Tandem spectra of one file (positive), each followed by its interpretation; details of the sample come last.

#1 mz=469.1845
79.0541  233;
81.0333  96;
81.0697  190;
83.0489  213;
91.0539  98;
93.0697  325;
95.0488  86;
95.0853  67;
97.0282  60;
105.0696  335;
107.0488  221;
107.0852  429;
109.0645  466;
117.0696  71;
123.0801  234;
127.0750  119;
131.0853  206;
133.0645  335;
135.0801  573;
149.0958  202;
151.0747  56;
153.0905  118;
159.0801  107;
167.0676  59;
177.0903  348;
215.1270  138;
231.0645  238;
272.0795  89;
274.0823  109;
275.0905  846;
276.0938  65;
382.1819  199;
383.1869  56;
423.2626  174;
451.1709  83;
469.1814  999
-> Unassigned. Elutes at 250 s.

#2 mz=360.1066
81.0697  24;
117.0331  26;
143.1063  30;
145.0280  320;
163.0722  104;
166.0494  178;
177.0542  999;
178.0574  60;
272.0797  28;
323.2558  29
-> C18H18NO7+; most likely C18H17NO7 as [M+H]+. No structure assigned. Estimated probability 0.95. Elutes at 250 s.
Peak assignments: 145.0280: C9H5O2+ | 166.0494: C8H8NO3+ | 177.0542: C10H9O3+

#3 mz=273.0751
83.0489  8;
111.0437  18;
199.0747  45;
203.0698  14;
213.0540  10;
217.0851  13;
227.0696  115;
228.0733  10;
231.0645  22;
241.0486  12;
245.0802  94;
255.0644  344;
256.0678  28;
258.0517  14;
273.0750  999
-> Ion formula C15H13O5+; adduct and structure open. Estimated probability 1.00. Elutes at 250 s.
Peak assignments: 111.0437: C6H7O2+ | 199.0747: C13H11O2+ | 203.0698: C12H11O3+ | 227.0696: C14H11O3+ | 231.0645: C13H11O4+ | 245.0802: C14H13O4+ | 255.0644: C15H11O4+ | 273.0750: C15H13O5+ (precursor)

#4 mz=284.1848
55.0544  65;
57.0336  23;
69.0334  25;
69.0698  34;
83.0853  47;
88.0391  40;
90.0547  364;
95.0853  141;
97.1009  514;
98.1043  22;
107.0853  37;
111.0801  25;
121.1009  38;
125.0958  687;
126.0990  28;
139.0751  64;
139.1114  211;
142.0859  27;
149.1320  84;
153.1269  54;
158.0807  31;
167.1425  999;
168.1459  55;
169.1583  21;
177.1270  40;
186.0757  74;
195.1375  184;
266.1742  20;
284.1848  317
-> Ion formula C15H26NO4+; adduct and structure open. Class: Carboxylic acids and derivatives. Estimated probability 0.98. Elutes at 252 s.
Peak assignments: 55.0544: C4H7+ | 83.0853: C6H11+ | 88.0391: C3H6NO2+ | 90.0547: C3H8NO2+ | 95.0853: C7H11+ | 97.1009: C7H13+ | 125.0958: C8H13O+ | 139.0751: C8H11O2+ | 139.1114: C9H15O+ | 149.1320: C11H17+ | 153.1269: C10H17O+ | 167.1425: C11H19O+ | 177.1270: C12H17O+ | 186.0757: C8H12NO4+ | 195.1375: C12H19O2+ | 284.1848: C15H26NO4+ (precursor)

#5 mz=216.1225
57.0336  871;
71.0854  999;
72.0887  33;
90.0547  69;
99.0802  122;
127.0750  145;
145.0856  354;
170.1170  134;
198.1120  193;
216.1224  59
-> Ion formula C10H18NO4+; adduct and structure open. Class: Carboxylic acids and derivatives. Estimated probability 1.00. Elutes at 252 s.
Peak assignments: 57.0336: C3H5O+ | 71.0854: C5H11+ | 90.0547: C3H8NO2+ | 99.0802: C6H11O+ | 127.0750: C7H11O2+ | 145.0856: C7H13O3+ | 170.1170: C9H16NO2+ | 198.1120: C10H16NO3+ | 216.1224: C10H18NO4+ (precursor)

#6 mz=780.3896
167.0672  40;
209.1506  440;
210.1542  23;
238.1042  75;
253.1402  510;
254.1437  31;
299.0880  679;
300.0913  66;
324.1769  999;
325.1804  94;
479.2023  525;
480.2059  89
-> Not annotated. Elutes at 253 s.

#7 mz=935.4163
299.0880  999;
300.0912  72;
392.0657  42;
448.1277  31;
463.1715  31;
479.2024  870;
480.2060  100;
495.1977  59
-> No annotation. Elutes at 254 s.

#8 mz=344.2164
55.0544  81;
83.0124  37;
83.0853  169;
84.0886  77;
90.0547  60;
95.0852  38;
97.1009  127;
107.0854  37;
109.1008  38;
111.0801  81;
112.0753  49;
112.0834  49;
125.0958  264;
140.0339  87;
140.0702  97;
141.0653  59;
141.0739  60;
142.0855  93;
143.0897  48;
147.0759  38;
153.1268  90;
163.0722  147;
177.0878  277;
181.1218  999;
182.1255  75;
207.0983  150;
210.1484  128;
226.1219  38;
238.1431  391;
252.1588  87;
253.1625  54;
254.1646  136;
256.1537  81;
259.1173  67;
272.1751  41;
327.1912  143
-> Formula C16H29N3O5 ([M+H]+), rings plus double bonds: 4. No structure assigned. Elutes at 256 s.
Peak assignments: 55.0544: C4H7+ | 83.0853: C6H11+ | 90.0547: C3H8NO2+ | 97.1009: C7H13+ | 111.0801: C7H11O+ | 112.0753: C6H10NO+ | 125.0958: C8H13O+ | 140.0339: C6H6NO3+ | 140.0702: C7H10NO2+ | 141.0653: C6H9N2O2+ | 142.0855: C7H12NO2+ | 153.1268: C10H17O+ | 181.1218: C11H17O2+ | 210.1484: C12H20NO2+ | 238.1431: C13H20NO3+ | 252.1588: C14H22NO3+ | 254.1646: C16H20N3+ | 256.1537: C13H22NO4+ | 272.1751: C16H22N3O+ | 327.1912: C16H27N2O5+

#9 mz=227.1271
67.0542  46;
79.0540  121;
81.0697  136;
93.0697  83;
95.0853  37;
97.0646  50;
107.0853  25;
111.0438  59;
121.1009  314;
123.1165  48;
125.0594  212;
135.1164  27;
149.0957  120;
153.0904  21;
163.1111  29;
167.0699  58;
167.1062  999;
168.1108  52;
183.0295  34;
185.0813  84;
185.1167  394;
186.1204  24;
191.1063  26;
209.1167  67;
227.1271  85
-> C12H19O4+; most likely C12H18O4 as [M+H]+. No structure assigned. Estimated probability 0.97. Elutes at 256 s.
Peak assignments: 67.0542: C5H7+ | 79.0540: C6H7+ | 81.0697: C6H9+ | 93.0697: C7H9+ | 97.0646: C6H9O+ | 111.0438: C6H7O2+ | 121.1009: C9H13+ | 123.1165: C9H15+ | 125.0594: C7H9O2+ | 149.0957: C10H13O+ | 167.0699: C9H11O3+ | 167.1062: C10H15O2+ | 185.0813: C9H13O4+ | 185.1167: C10H17O3+ | 209.1167: C12H17O3+ | 227.1271: C12H19O4+ (precursor)

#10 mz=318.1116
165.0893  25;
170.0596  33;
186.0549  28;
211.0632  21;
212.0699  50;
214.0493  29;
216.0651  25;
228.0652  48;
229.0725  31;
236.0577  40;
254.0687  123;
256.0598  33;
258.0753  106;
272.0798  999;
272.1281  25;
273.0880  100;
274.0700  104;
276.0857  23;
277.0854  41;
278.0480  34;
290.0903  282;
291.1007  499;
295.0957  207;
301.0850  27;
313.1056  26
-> Unassigned. Elutes at 256 s.

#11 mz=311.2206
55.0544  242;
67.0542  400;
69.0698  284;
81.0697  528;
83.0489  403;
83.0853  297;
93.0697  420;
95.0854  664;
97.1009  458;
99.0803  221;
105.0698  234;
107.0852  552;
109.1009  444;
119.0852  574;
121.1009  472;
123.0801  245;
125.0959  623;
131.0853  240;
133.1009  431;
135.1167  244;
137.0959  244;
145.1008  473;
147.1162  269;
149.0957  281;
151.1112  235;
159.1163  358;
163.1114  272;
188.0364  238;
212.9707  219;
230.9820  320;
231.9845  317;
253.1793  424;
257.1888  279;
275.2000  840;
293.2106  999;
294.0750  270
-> Ion formula C18H31O4+; adduct and structure open. Estimated probability 1.00. Elutes at 256 s.
Peak assignments: 55.0544: C4H7+ | 67.0542: C5H7+ | 69.0698: C5H9+ | 81.0697: C6H9+ | 83.0489: C5H7O+ | 83.0853: C6H11+ | 93.0697: C7H9+ | 95.0854: C7H11+ | 97.1009: C7H13+ | 99.0803: C6H11O+ | 105.0698: C8H9+ | 107.0852: C8H11+ | 109.1009: C8H13+ | 119.0852: C9H11+ | 121.1009: C9H13+ | 123.0801: C8H11O+ | 125.0959: C8H13O+ | 131.0853: C10H11+ | 133.1009: C10H13+ | 135.1167: C10H15+ | 137.0959: C9H13O+ | 145.1008: C11H13+ | 147.1162: C11H15+ | 149.0957: C10H13O+ | 151.1112: C10H15O+ | 159.1163: C12H15+ | 163.1114: C11H15O+ | 253.1793: C15H25O3+ | 257.1888: C18H25O+ | 275.2000: C18H27O2+ | 293.2106: C18H29O3+

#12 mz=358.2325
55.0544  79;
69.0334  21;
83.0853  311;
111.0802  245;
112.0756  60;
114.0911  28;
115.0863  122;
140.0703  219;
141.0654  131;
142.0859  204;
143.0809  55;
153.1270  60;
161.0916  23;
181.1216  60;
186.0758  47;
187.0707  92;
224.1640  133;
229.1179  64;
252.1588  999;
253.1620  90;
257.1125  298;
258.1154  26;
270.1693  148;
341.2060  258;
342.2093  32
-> C17H32N3O5+; most likely C17H28N2O5 as [M+NH4]+. No structure assigned. Estimated probability 0.81. Elutes at 257 s.
Peak assignments: 55.0544: C4H7+ | 83.0853: C6H11+ | 111.0802: C7H11O+ | 112.0756: C6H10NO+ | 115.0863: C5H11N2O+ | 140.0703: C7H10NO2+ | 141.0654: C6H9N2O2+ | 142.0859: C7H12NO2+ | 143.0809: C6H11N2O2+ | 153.1270: C10H17O+ | 181.1216: C11H17O2+ | 186.0758: C8H12NO4+ | 187.0707: C7H11N2O4+ | 224.1640: C13H22NO2+ | 229.1179: C10H17N2O4+ | 252.1588: C14H22NO3+ | 257.1125: C11H17N2O5+ | 270.1693: C14H24NO4+ | 341.2060: C17H29N2O5+

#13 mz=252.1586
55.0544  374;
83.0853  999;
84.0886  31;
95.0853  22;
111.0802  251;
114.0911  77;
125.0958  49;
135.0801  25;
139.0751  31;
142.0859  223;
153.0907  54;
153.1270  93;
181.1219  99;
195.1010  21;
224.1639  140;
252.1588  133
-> Ion formula C14H22NO3+; adduct and structure open. Estimated probability 0.99. Elutes at 258 s.
Peak assignments: 55.0544: C4H7+ | 83.0853: C6H11+ | 111.0802: C7H11O+ | 114.0911: C6H12NO+ | 125.0958: C8H13O+ | 142.0859: C7H12NO2+ | 153.0907: C9H13O2+ | 153.1270: C10H17O+ | 181.1219: C11H17O2+ | 224.1639: C13H22NO2+ | 252.1588: C14H22NO3+ (precursor)

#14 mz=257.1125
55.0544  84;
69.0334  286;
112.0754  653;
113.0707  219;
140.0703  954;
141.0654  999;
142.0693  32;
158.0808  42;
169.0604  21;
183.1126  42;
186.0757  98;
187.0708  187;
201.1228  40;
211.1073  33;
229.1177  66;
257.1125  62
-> Ion formula C11H17N2O5+; adduct and structure open. Estimated probability 0.98. Elutes at 258 s.
Peak assignments: 55.0544: C4H7+ | 69.0334: C4H5O+ | 112.0754: C6H10NO+ | 113.0707: C5H9N2O+ | 140.0703: C7H10NO2+ | 141.0654: C6H9N2O2+ | 158.0808: C7H12NO3+ | 183.1126: C9H15N2O2+ | 186.0757: C8H12NO4+ | 187.0708: C7H11N2O4+ | 201.1228: C9H17N2O3+ | 229.1177: C10H17N2O4+ | 257.1125: C11H17N2O5+ (precursor)

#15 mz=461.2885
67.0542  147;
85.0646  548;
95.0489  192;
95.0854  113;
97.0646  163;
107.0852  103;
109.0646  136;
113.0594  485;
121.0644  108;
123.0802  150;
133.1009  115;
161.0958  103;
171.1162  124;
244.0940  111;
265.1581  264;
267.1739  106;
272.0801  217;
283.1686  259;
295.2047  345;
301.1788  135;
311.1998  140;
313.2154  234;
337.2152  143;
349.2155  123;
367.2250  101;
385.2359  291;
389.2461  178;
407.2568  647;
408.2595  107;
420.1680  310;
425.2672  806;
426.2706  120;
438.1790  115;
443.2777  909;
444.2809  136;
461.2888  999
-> Ion formula C27H41O6+; adduct and structure open. Estimated probability 1.00. Elutes at 258 s.
Peak assignments: 67.0542: C5H7+ | 85.0646: C5H9O+ | 95.0489: C6H7O+ | 95.0854: C7H11+ | 97.0646: C6H9O+ | 107.0852: C8H11+ | 109.0646: C7H9O+ | 113.0594: C6H9O2+ | 121.0644: C8H9O+ | 123.0802: C8H11O+ | 133.1009: C10H13+ | 161.0958: C11H13O+ | 171.1162: C13H15+ | 244.0940: C11H16O6+• | 267.1739: C19H23O+ | 283.1686: C19H23O2+ | 295.2047: C21H27O+ | 301.1788: C19H25O3+ | 311.1998: C21H27O2+ | 313.2154: C21H29O2+ | 349.2155: C24H29O2+ | 367.2250: C24H31O3+ | 385.2359: C24H33O4+ | 389.2461: C27H33O2+ | 407.2568: C27H35O3+ | 425.2672: C27H37O4+ | 443.2777: C27H39O5+ | 461.2888: C27H41O6+ (precursor)

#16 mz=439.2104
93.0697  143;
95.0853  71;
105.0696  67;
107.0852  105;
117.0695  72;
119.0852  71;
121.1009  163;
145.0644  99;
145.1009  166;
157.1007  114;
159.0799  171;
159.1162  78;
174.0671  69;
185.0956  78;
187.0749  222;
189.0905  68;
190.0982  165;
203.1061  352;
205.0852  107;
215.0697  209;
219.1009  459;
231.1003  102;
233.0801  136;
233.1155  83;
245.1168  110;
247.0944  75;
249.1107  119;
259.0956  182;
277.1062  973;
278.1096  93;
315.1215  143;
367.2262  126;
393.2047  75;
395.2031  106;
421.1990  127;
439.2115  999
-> Ion formula C26H31O6+; adduct and structure open. Estimated probability 0.98. Elutes at 261 s.
Peak assignments: 93.0697: C7H9+ | 95.0853: C7H11+ | 105.0696: C8H9+ | 107.0852: C8H11+ | 117.0695: C9H9+ | 119.0852: C9H11+ | 121.1009: C9H13+ | 145.0644: C10H9O+ | 145.1009: C11H13+ | 157.1007: C12H13+ | 159.0799: C11H11O+ | 159.1162: C12H15+ | 185.0956: C13H13O+ | 187.0749: C12H11O2+ | 189.0905: C12H13O2+ | 190.0982: C12H14O2+• | 203.1061: C13H15O2+ | 205.0852: C12H13O3+ | 215.0697: C13H11O3+ | 219.1009: C13H15O3+ | 231.1003: C14H15O3+ | 233.0801: C13H13O4+ | 245.1168: C15H17O3+ | 249.1107: C14H17O4+ | 259.0956: C15H15O4+ | 277.1062: C15H17O5+ | 315.1215: C18H19O5+ | 367.2262: C24H31O3+ | 393.2047: C25H29O4+ | 421.1990: C26H29O5+ | 439.2115: C26H31O6+ (precursor)

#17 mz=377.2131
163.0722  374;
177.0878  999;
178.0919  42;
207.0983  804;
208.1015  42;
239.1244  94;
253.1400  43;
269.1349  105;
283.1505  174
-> [M+H]+ of C14H28N6O6; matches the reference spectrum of COCN(CO)c1nc(N(COC)COC)nc(N(COC)COC)n1. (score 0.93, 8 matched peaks). Elutes at 261 s.
Peak assignments: 163.0722: C6H7N6+ | 177.0878: C7H9N6+ | 207.0983: C8H11N6O+ | 283.1505: C11H19N6O3+

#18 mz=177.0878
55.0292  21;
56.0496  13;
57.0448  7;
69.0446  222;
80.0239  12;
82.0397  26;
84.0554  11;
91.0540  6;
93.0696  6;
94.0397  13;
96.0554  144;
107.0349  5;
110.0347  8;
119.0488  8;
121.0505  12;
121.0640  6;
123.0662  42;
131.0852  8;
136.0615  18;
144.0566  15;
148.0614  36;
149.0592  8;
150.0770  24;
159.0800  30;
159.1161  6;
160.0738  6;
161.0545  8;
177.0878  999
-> Tentative composition C7H9N6+. Estimated probability 0.81. Elutes at 261 s.
Peak assignments: 55.0292: C2H3N2+ | 56.0496: C3H6N+ | 69.0446: C3H5N2+ | 80.0239: C3H2N3+ | 82.0397: C3H4N3+ | 84.0554: C3H6N3+ | 94.0397: C4H4N3+ | 96.0554: C4H6N3+ | 121.0505: C5H5N4+ | 123.0662: C5H7N4+ | 136.0615: C5H6N5+ | 148.0614: C6H6N5+ | 150.0770: C6H8N5+ | 177.0878: C7H9N6+ (precursor)

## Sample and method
Species: Alternaria
Acquired on: Q Exactive
Study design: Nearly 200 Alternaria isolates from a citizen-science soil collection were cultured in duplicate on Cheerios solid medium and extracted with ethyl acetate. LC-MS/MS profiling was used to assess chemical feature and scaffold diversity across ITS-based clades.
Time: 3 weeks
Material: fungal culture extract
Extract: ethyl acetate
Method: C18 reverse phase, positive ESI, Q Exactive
Project: Chemical and Genetic Fungal Diversity
